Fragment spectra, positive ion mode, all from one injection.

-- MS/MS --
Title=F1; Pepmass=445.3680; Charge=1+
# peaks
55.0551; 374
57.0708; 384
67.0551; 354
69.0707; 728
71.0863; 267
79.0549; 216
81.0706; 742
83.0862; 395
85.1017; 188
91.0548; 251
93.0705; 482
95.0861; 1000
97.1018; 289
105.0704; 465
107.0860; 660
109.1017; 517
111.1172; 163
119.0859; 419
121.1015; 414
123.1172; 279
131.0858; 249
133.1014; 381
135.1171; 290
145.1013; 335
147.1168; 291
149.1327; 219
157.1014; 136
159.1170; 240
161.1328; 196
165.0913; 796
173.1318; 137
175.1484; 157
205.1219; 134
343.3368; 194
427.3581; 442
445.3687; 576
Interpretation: Composition C29H49O3+; not identified further. Collision energy 27.5.
Peak formulas, by exact mass: 55.0551 = C4H7+; 57.0708 = C4H9+; 67.0551 = C5H7+; 69.0707 = C5H9+; 71.0863 = C5H11+; 79.0549 = C6H7+; 81.0706 = C6H9+; 83.0862 = C6H11+; 85.1017 = C6H13+; 91.0548 = C7H7+; 93.0705 = C7H9+; 95.0861 = C7H11+; 97.1018 = C7H13+; 105.0704 = C8H9+; 107.0860 = C8H11+; 109.1017 = C8H13+; 111.1172 = C8H15+; 119.0859 = C9H11+; 121.1015 = C9H13+; 123.1172 = C9H15+; 131.0858 = C10H11+; 133.1014 = C10H13+; 135.1171 = C10H15+; 145.1013 = C11H13+; 147.1168 = C11H15+; 149.1327 = C11H17+; 157.1014 = C12H13+; 159.1170 = C12H15+; 161.1328 = C12H17+; 165.0913 = C10H13O2+; 175.1484 = C13H19+; 343.3368 = C25H43+; 427.3581 = C29H47O2+ loss of H2O; 445.3687 = C29H49O3+ precursor

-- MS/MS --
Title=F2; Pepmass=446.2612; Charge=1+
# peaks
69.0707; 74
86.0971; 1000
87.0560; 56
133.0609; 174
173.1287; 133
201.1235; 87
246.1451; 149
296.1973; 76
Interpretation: Ion C19H36N5O7+, likely [M+H]+ of C19H35N5O7; structure open. Collision energy 27.5.
Peak formulas, by exact mass: 69.0707 = C5H9+; 86.0971 = C5H12N+; 87.0560 = C3H7N2O+; 133.0609 = C4H9N2O3+; 173.1287 = C8H17N2O2+; 201.1235 = C9H17N2O3+; 246.1451 = C10H20N3O4+; 296.1973 = C15H26N3O3+

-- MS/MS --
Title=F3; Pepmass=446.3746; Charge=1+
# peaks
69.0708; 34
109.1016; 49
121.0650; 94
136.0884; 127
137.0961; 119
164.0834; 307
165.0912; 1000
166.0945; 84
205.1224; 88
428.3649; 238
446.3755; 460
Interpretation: Formula C27H47N3O2 ([M+H]+), rings plus double bonds: 6. No structure assigned. Collision energy 27.5.
Peak formulas, by exact mass: 109.1016 = C8H13+; 121.0650 = C8H9O+; 136.0884 = C9H12O+•; 137.0961 = C9H13O+; 165.0912 = C10H13O2+; 205.1224 = C13H17O2+; 428.3649 = C27H46N3O+ loss of H2O; 446.3755 = C27H48N3O2+ precursor

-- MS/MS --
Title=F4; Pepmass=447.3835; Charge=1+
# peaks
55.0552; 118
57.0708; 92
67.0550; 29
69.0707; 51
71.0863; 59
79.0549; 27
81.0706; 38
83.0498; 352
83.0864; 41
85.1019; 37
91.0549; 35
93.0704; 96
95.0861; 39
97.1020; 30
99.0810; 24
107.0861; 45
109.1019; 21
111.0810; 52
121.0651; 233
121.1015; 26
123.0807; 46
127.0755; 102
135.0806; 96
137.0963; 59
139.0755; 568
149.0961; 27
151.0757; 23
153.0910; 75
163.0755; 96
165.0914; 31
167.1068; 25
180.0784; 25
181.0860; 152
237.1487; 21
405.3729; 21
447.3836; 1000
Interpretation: Ion C29H51O3+, likely [M+H]+ of C29H50O3; structure open. Collision energy 27.5.
Peak formulas, by exact mass: 55.0552 = C4H7+; 57.0708 = C4H9+; 67.0550 = C5H7+; 69.0707 = C5H9+; 71.0863 = C5H11+; 79.0549 = C6H7+; 81.0706 = C6H9+; 83.0498 = C5H7O+; 83.0864 = C6H11+; 85.1019 = C6H13+; 91.0549 = C7H7+; 93.0704 = C7H9+; 95.0861 = C7H11+; 97.1020 = C7H13+; 99.0810 = C6H11O+; 107.0861 = C8H11+; 111.0810 = C7H11O+; 121.0651 = C8H9O+; 121.1015 = C9H13+; 123.0807 = C8H11O+; 127.0755 = C7H11O2+; 135.0806 = C9H11O+; 137.0963 = C9H13O+; 139.0755 = C8H11O2+; 149.0961 = C10H13O+; 151.0757 = C9H11O2+; 153.0910 = C9H13O2+; 163.0755 = C10H11O2+; 165.0914 = C10H13O2+; 167.1068 = C10H15O2+; 181.0860 = C10H13O3+; 447.3836 = C29H51O3+ precursor
Possible structures for C29H50O3 [M+H]+ (probability): CC1=C(C)C(=O)C2(CCC(C)CCCC(C)CCCC(C)CCCC(C)C)OC2(C)C1=O 0.11; Tocopherylquinone, CC1=C(C)C(=O)C(CCC(C)(O)CCCC(C)CCCC(C)CCCC(C)C)=C(C)C1=O 0.08; CC1=C(C)C2=C(CCC(C)(CCCC(C)CCCC(C)CCCC(C)C)O2)C(C)(O)C1=O 0.05; other 0.76

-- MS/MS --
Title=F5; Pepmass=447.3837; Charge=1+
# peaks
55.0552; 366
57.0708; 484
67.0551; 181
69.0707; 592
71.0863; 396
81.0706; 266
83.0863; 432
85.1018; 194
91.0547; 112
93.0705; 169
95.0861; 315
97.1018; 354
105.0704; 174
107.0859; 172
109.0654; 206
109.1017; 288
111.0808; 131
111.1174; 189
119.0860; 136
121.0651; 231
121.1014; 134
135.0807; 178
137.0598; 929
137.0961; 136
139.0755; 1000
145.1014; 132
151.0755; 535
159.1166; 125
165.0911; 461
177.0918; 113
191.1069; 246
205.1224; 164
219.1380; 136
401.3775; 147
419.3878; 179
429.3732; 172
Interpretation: Composition C29H51O3+; not identified further. Collision energy 27.5.
Peak formulas, by exact mass: 55.0552 = C4H7+; 57.0708 = C4H9+; 67.0551 = C5H7+; 69.0707 = C5H9+; 71.0863 = C5H11+; 81.0706 = C6H9+; 83.0863 = C6H11+; 85.1018 = C6H13+; 91.0547 = C7H7+; 93.0705 = C7H9+; 95.0861 = C7H11+; 97.1018 = C7H13+; 105.0704 = C8H9+; 107.0859 = C8H11+; 109.0654 = C7H9O+; 109.1017 = C8H13+; 111.0808 = C7H11O+; 111.1174 = C8H15+; 119.0860 = C9H11+; 121.0651 = C8H9O+; 121.1014 = C9H13+; 135.0807 = C9H11O+; 137.0598 = C8H9O2+; 137.0961 = C9H13O+; 139.0755 = C8H11O2+; 145.1014 = C11H13+; 151.0755 = C9H11O2+; 159.1166 = C12H15+; 165.0911 = C10H13O2+; 177.0918 = C11H13O2+; 191.1069 = C12H15O2+; 205.1224 = C13H17O2+; 219.1380 = C14H19O2+; 429.3732 = C29H49O2+ loss of H2O
Possible structures for C29H50O3 [M+H]+ (probability): CC1=C(C)C(=O)C2(CCC(C)CCCC(C)CCCC(C)CCCC(C)C)OC2(C)C1=O 0.18; Tocopherylquinone, CC1=C(C)C(=O)C(CCC(C)(O)CCCC(C)CCCC(C)CCCC(C)C)=C(C)C1=O 0.16; CC1=C(C)C2=C(CCC(C)(CCCC(C)CCCC(C)CCCC(C)C)O2)C(C)(O)C1=O 0.06; other 0.60

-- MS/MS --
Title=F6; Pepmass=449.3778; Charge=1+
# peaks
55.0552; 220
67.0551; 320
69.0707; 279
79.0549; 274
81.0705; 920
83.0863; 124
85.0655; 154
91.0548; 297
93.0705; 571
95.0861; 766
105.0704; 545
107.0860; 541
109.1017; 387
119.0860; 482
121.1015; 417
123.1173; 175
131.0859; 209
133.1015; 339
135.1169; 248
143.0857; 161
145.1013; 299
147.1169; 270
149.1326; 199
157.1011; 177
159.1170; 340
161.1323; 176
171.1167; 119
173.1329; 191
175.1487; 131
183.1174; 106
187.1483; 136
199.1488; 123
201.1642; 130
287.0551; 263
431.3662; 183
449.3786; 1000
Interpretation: Precursor ion composition C32H49O+; no structure assigned. Collision energy 27.5.
Peak formulas, by exact mass: 55.0552 = C4H7+; 67.0551 = C5H7+; 69.0707 = C5H9+; 79.0549 = C6H7+; 81.0705 = C6H9+; 83.0863 = C6H11+; 85.0655 = C5H9O+; 91.0548 = C7H7+; 93.0705 = C7H9+; 95.0861 = C7H11+; 105.0704 = C8H9+; 107.0860 = C8H11+; 109.1017 = C8H13+; 119.0860 = C9H11+; 121.1015 = C9H13+; 123.1173 = C9H15+; 131.0859 = C10H11+; 133.1015 = C10H13+; 135.1169 = C10H15+; 143.0857 = C11H11+; 145.1013 = C11H13+; 147.1169 = C11H15+; 149.1326 = C11H17+; 157.1011 = C12H13+; 159.1170 = C12H15+; 161.1323 = C12H17+; 171.1167 = C13H15+; 173.1329 = C13H17+; 175.1487 = C13H19+; 183.1174 = C14H15+; 187.1483 = C14H19+; 199.1488 = C15H19+; 201.1642 = C15H21+; 449.3786 = C32H49O+ precursor

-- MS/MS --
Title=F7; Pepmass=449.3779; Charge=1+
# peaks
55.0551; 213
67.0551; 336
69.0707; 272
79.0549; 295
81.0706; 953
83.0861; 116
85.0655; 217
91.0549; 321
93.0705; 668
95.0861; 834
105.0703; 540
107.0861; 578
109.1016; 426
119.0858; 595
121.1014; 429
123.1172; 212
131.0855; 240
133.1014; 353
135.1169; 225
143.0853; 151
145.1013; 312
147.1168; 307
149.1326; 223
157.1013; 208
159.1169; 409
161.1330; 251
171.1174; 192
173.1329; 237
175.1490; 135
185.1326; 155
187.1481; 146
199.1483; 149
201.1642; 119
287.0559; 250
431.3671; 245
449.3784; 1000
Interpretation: The ion is best explained as C32H49O+. Collision energy 27.5.
Peak formulas, by exact mass: 55.0551 = C4H7+; 67.0551 = C5H7+; 69.0707 = C5H9+; 79.0549 = C6H7+; 81.0706 = C6H9+; 83.0861 = C6H11+; 85.0655 = C5H9O+; 91.0549 = C7H7+; 93.0705 = C7H9+; 95.0861 = C7H11+; 105.0703 = C8H9+; 107.0861 = C8H11+; 109.1016 = C8H13+; 119.0858 = C9H11+; 121.1014 = C9H13+; 123.1172 = C9H15+; 131.0855 = C10H11+; 133.1014 = C10H13+; 135.1169 = C10H15+; 143.0853 = C11H11+; 145.1013 = C11H13+; 147.1168 = C11H15+; 149.1326 = C11H17+; 157.1013 = C12H13+; 159.1169 = C12H15+; 161.1330 = C12H17+; 171.1174 = C13H15+; 173.1329 = C13H17+; 175.1490 = C13H19+; 185.1326 = C14H17+; 187.1481 = C14H19+; 199.1483 = C15H19+; 201.1642 = C15H21+; 449.3784 = C32H49O+ precursor

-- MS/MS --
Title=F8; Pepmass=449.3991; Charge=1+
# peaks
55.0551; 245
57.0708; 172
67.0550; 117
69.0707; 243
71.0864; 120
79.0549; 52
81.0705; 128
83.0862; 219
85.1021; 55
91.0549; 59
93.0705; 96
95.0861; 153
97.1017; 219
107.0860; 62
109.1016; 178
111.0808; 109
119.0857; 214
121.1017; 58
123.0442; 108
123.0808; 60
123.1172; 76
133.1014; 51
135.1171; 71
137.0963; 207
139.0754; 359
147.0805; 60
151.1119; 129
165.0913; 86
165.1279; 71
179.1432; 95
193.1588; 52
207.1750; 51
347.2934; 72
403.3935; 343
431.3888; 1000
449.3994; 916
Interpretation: Composition C29H53O3+; not identified further. Collision energy 27.5.
Peak formulas, by exact mass: 55.0551 = C4H7+; 57.0708 = C4H9+; 67.0550 = C5H7+; 69.0707 = C5H9+; 71.0864 = C5H11+; 79.0549 = C6H7+; 81.0705 = C6H9+; 83.0862 = C6H11+; 85.1021 = C6H13+; 91.0549 = C7H7+; 93.0705 = C7H9+; 95.0861 = C7H11+; 97.1017 = C7H13+; 107.0860 = C8H11+; 109.1016 = C8H13+; 111.0808 = C7H11O+; 119.0857 = C9H11+; 121.1017 = C9H13+; 123.0442 = C7H7O2+; 123.0808 = C8H11O+; 123.1172 = C9H15+; 133.1014 = C10H13+; 135.1171 = C10H15+; 137.0963 = C9H13O+; 139.0754 = C8H11O2+; 147.0805 = C10H11O+; 151.1119 = C10H15O+; 165.0913 = C10H13O2+; 165.1279 = C11H17O+; 179.1432 = C12H19O+; 193.1588 = C13H21O+; 207.1750 = C14H23O+; 403.3935 = C28H51O+ loss of CH2O2; 431.3888 = C29H51O2+ loss of H2O; 449.3994 = C29H53O3+ precursor

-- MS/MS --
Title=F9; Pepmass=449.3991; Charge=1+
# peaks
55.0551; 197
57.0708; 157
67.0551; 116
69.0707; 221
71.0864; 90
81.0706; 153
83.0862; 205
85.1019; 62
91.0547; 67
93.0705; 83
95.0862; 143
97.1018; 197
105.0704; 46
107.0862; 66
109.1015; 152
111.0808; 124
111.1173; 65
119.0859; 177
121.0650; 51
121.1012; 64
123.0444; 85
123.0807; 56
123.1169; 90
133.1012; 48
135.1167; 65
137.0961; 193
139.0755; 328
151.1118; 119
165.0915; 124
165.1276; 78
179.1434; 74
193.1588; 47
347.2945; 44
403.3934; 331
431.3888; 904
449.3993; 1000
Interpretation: Composition C29H53O3+; not identified further. Collision energy 27.5.
Peak formulas, by exact mass: 55.0551 = C4H7+; 57.0708 = C4H9+; 67.0551 = C5H7+; 69.0707 = C5H9+; 71.0864 = C5H11+; 81.0706 = C6H9+; 83.0862 = C6H11+; 85.1019 = C6H13+; 91.0547 = C7H7+; 93.0705 = C7H9+; 95.0862 = C7H11+; 97.1018 = C7H13+; 105.0704 = C8H9+; 107.0862 = C8H11+; 109.1015 = C8H13+; 111.0808 = C7H11O+; 111.1173 = C8H15+; 119.0859 = C9H11+; 121.0650 = C8H9O+; 121.1012 = C9H13+; 123.0444 = C7H7O2+; 123.0807 = C8H11O+; 123.1169 = C9H15+; 133.1012 = C10H13+; 135.1167 = C10H15+; 137.0961 = C9H13O+; 139.0755 = C8H11O2+; 151.1118 = C10H15O+; 165.0915 = C10H13O2+; 165.1276 = C11H17O+; 179.1434 = C12H19O+; 193.1588 = C13H21O+; 347.2945 = C23H39O2+; 431.3888 = C29H51O2+ loss of H2O; 449.3993 = C29H53O3+ precursor

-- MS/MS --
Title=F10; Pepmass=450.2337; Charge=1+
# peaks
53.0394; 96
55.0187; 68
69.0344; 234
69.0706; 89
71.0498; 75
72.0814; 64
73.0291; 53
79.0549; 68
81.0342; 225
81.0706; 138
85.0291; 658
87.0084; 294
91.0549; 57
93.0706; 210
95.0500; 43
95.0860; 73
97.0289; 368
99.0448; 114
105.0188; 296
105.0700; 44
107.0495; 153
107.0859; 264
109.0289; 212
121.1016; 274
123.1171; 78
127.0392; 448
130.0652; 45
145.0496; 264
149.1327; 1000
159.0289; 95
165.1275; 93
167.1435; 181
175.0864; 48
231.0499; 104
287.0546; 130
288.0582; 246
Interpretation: Ion C20H36NO10+, likely [M+NH4]+ of C20H32O10; structure open. Collision energy 27.5.
Peak formulas, by exact mass: 53.0394 = C4H5+; 55.0187 = C3H3O+; 69.0344 = C4H5O+; 69.0706 = C5H9+; 71.0498 = C4H7O+; 73.0291 = C3H5O2+; 79.0549 = C6H7+; 81.0342 = C5H5O+; 81.0706 = C6H9+; 85.0291 = C4H5O2+; 87.0084 = C3H3O3+; 91.0549 = C7H7+; 93.0706 = C7H9+; 95.0500 = C6H7O+; 95.0860 = C7H11+; 97.0289 = C5H5O2+; 99.0448 = C5H7O2+; 105.0188 = C3H5O4+; 105.0700 = C8H9+; 107.0495 = C7H7O+; 107.0859 = C8H11+; 109.0289 = C6H5O2+; 121.1016 = C9H13+; 123.1171 = C9H15+; 127.0392 = C6H7O3+; 145.0496 = C6H9O4+; 149.1327 = C11H17+; 159.0289 = C6H7O5+; 165.1275 = C11H17O+; 167.1435 = C11H19O+; 231.0499 = C9H11O7+

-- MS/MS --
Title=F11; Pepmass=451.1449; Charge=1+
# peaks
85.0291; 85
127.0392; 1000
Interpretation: Composition C18H27O13+; not identified further. Collision energy 27.5.
Peak formulas, by exact mass: 85.0291 = C4H5O2+; 127.0392 = C6H7O3+

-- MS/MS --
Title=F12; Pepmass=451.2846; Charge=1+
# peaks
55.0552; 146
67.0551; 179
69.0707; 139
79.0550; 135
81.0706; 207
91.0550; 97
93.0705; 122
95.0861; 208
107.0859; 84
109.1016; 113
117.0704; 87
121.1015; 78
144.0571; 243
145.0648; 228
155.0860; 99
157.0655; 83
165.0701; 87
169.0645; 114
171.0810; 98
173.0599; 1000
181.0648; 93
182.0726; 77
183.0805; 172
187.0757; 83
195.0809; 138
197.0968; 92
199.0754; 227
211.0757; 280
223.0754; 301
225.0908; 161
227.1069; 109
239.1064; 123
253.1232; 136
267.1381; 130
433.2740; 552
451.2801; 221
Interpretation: Best ion formula, uncertain: C29H39O4+. Collision energy 27.5.
Peak formulas, by exact mass: 55.0552 = C4H7+; 67.0551 = C5H7+; 69.0707 = C5H9+; 79.0550 = C6H7+; 81.0706 = C6H9+; 91.0550 = C7H7+; 93.0705 = C7H9+; 95.0861 = C7H11+; 107.0859 = C8H11+; 109.1016 = C8H13+; 117.0704 = C9H9+; 121.1015 = C9H13+; 144.0571 = C10H8O+•; 145.0648 = C10H9O+; 155.0860 = C12H11+; 157.0655 = C11H9O+; 165.0701 = C13H9+; 169.0645 = C12H9O+; 171.0810 = C12H11O+; 173.0599 = C11H9O2+; 181.0648 = C13H9O+; 183.0805 = C13H11O+; 187.0757 = C12H11O2+; 195.0809 = C14H11O+; 197.0968 = C14H13O+; 199.0754 = C13H11O2+; 211.0757 = C14H11O2+; 223.0754 = C15H11O2+; 225.0908 = C15H13O2+; 227.1069 = C15H15O2+; 253.1232 = C17H17O2+; 267.1381 = C18H19O2+; 433.2740 = C29H37O3+ loss of H2O

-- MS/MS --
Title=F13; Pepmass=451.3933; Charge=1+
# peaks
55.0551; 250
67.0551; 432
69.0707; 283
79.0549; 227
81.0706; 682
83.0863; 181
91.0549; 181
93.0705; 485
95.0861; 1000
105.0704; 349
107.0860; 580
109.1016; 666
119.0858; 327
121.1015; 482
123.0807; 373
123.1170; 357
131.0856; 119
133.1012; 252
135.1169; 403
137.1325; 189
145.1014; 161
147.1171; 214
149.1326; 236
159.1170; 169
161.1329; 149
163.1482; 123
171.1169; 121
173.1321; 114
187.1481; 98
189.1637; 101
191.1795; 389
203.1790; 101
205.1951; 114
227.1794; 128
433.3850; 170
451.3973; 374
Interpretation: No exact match. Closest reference: Protopanaxadiol, CC(C)=CCCC(C)(O)C1CCC2(C)C1C(O)CC1C3(C)CCC(O)C(C)(C)C3CCC12C ([M+H-2H2O]+ 425.3778), shifted by +26.0157 (+C2H2). That gives C32H51O+. Likely change: C2H2 more (two carbons and a double bond). Collision energy 27.5.
Peak formulas, by exact mass: 55.0551 = C4H7+; 67.0551 = C5H7+; 69.0707 = C5H9+; 79.0549 = C6H7+; 81.0706 = C6H9+; 83.0863 = C6H11+; 91.0549 = C7H7+; 93.0705 = C7H9+; 95.0861 = C7H11+; 105.0704 = C8H9+; 107.0860 = C8H11+; 109.1016 = C8H13+; 119.0858 = C9H11+; 121.1015 = C9H13+; 123.1170 = C9H15+; 131.0856 = C10H11+; 133.1012 = C10H13+; 135.1169 = C10H15+; 137.1325 = C10H17+; 145.1014 = C11H13+; 147.1171 = C11H15+; 149.1326 = C11H17+; 159.1170 = C12H15+; 161.1329 = C12H17+; 163.1482 = C12H19+; 171.1169 = C13H15+; 173.1321 = C13H17+; 187.1481 = C14H19+; 189.1637 = C14H21+; 227.1794 = C17H23+; 451.3973 = C32H51O+ precursor

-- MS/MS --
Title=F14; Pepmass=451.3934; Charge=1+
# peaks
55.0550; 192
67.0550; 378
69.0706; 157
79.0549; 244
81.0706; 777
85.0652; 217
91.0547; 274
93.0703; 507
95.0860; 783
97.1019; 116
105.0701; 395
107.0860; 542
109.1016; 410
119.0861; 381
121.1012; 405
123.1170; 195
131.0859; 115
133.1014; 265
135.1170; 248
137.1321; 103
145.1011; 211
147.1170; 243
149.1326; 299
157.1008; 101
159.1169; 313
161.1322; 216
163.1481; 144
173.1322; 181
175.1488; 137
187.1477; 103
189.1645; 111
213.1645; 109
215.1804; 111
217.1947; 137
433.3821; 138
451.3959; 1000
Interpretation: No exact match. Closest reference: Protopanaxadiol, CC(C)=CCCC(C)(O)C1CCC2(C)C1C(O)CC1C3(C)CCC(O)C(C)(C)C3CCC12C ([M+H-2H2O]+ 425.3778), shifted by +26.0157 (+C2H2). Ion formula C32H51O+. Probably C2H2 more (two carbons and a double bond); the site is not known. The formula is firmer than the structure. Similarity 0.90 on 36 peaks. Collision energy 27.5.
Peak formulas, by exact mass: 55.0550 = C4H7+; 67.0550 = C5H7+; 69.0706 = C5H9+; 79.0549 = C6H7+; 81.0706 = C6H9+; 91.0547 = C7H7+; 93.0703 = C7H9+; 95.0860 = C7H11+; 97.1019 = C7H13+; 105.0701 = C8H9+; 107.0860 = C8H11+; 109.1016 = C8H13+; 119.0861 = C9H11+; 121.1012 = C9H13+; 123.1170 = C9H15+; 131.0859 = C10H11+; 133.1014 = C10H13+; 135.1170 = C10H15+; 137.1321 = C10H17+; 145.1011 = C11H13+; 147.1170 = C11H15+; 149.1326 = C11H17+; 157.1008 = C12H13+; 159.1169 = C12H15+; 161.1322 = C12H17+; 163.1481 = C12H19+; 173.1322 = C13H17+; 175.1488 = C13H19+; 189.1645 = C14H21+; 213.1645 = C16H21+; 215.1804 = C16H23+; 451.3959 = C32H51O+ precursor

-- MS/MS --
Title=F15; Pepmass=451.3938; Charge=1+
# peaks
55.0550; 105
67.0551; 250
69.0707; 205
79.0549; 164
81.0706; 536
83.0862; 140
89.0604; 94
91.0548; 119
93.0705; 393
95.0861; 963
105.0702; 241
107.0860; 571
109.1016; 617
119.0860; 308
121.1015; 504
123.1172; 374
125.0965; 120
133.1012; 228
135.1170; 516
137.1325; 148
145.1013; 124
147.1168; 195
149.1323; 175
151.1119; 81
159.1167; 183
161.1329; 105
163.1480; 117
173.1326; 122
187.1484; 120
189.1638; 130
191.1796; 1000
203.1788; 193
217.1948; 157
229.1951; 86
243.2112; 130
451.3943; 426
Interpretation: Composition C32H51O+; not identified further. Collision energy 27.5.
Peak formulas, by exact mass: 55.0550 = C4H7+; 67.0551 = C5H7+; 69.0707 = C5H9+; 79.0549 = C6H7+; 81.0706 = C6H9+; 83.0862 = C6H11+; 91.0548 = C7H7+; 93.0705 = C7H9+; 95.0861 = C7H11+; 105.0702 = C8H9+; 107.0860 = C8H11+; 109.1016 = C8H13+; 119.0860 = C9H11+; 121.1015 = C9H13+; 123.1172 = C9H15+; 125.0965 = C8H13O+; 133.1012 = C10H13+; 135.1170 = C10H15+; 137.1325 = C10H17+; 145.1013 = C11H13+; 147.1168 = C11H15+; 149.1323 = C11H17+; 151.1119 = C10H15O+; 159.1167 = C12H15+; 161.1329 = C12H17+; 163.1480 = C12H19+; 173.1326 = C13H17+; 187.1484 = C14H19+; 189.1638 = C14H21+; 191.1796 = C14H23+; 217.1948 = C16H25+; 229.1951 = C17H25+; 243.2112 = C18H27+; 451.3943 = C32H51O+ precursor

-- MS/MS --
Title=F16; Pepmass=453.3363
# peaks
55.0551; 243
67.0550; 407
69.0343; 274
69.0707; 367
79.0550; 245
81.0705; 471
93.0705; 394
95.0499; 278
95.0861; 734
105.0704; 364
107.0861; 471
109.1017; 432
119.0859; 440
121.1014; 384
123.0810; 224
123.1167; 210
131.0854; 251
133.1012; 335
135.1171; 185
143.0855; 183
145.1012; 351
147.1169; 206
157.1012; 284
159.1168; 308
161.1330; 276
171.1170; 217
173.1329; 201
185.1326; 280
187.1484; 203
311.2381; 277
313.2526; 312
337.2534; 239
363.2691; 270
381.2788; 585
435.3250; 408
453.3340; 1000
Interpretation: Unassigned. Collision energy 27.5.

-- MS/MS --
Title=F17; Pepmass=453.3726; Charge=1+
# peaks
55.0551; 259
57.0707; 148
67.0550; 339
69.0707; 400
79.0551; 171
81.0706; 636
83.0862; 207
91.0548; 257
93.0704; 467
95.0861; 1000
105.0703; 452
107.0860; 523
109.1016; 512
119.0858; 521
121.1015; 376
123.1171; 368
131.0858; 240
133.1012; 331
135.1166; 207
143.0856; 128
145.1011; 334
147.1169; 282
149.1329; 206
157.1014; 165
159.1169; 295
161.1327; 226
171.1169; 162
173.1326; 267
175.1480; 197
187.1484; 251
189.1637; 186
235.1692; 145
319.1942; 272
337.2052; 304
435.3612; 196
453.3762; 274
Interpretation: Composition C31H49O2+; not identified further. Collision energy 27.5.
Peak formulas, by exact mass: 55.0551 = C4H7+; 57.0707 = C4H9+; 67.0550 = C5H7+; 69.0707 = C5H9+; 79.0551 = C6H7+; 81.0706 = C6H9+; 83.0862 = C6H11+; 91.0548 = C7H7+; 93.0704 = C7H9+; 95.0861 = C7H11+; 105.0703 = C8H9+; 107.0860 = C8H11+; 109.1016 = C8H13+; 119.0858 = C9H11+; 121.1015 = C9H13+; 123.1171 = C9H15+; 131.0858 = C10H11+; 133.1012 = C10H13+; 135.1166 = C10H15+; 143.0856 = C11H11+; 145.1011 = C11H13+; 147.1169 = C11H15+; 149.1329 = C11H17+; 157.1014 = C12H13+; 159.1169 = C12H15+; 161.1327 = C12H17+; 171.1169 = C13H15+; 173.1326 = C13H17+; 175.1480 = C13H19+; 187.1484 = C14H19+; 189.1637 = C14H21+; 235.1692 = C15H23O2+; 453.3762 = C31H49O2+ precursor

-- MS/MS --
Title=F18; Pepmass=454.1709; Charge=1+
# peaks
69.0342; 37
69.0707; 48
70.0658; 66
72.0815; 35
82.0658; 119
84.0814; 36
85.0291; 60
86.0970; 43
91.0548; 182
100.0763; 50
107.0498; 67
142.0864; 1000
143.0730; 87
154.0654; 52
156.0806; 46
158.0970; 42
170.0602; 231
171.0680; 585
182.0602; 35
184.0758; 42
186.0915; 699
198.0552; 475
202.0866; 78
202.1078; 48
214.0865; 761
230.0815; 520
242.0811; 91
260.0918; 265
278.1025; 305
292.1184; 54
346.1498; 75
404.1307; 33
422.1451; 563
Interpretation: Best ion formula, uncertain: C21H28NO10+. Collision energy 27.5.
Peak formulas, by exact mass: 69.0707 = C5H9+; 70.0658 = C4H8N+; 82.0658 = C5H8N+; 85.0291 = C4H5O2+; 86.0970 = C5H12N+; 91.0548 = C7H7+; 100.0763 = C5H10NO+; 107.0498 = C7H7O+; 142.0864 = C7H12NO2+; 154.0654 = C11H8N+; 156.0806 = C11H10N+; 158.0970 = C11H12N+; 170.0602 = C11H8NO+; 171.0680 = C11H9NO+•; 184.0758 = C12H10NO+; 186.0915 = C12H12NO+; 198.0552 = C12H8NO2+; 202.0866 = C12H12NO2+; 202.1078 = C9H16NO4+; 214.0865 = C13H12NO2+; 230.0815 = C13H12NO3+; 242.0811 = C14H12NO3+; 260.0918 = C14H14NO4+; 278.1025 = C14H16NO5+; 292.1184 = C15H18NO5+; 346.1498 = C15H24NO8+; 422.1451 = C20H24NO9+ loss of CH4O

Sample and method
Study organism: Bletilla striata
Acquired on: Q Exactive
Dataset: Reference metabolome of Bletilla striata, several tissues, redundant spectra removed
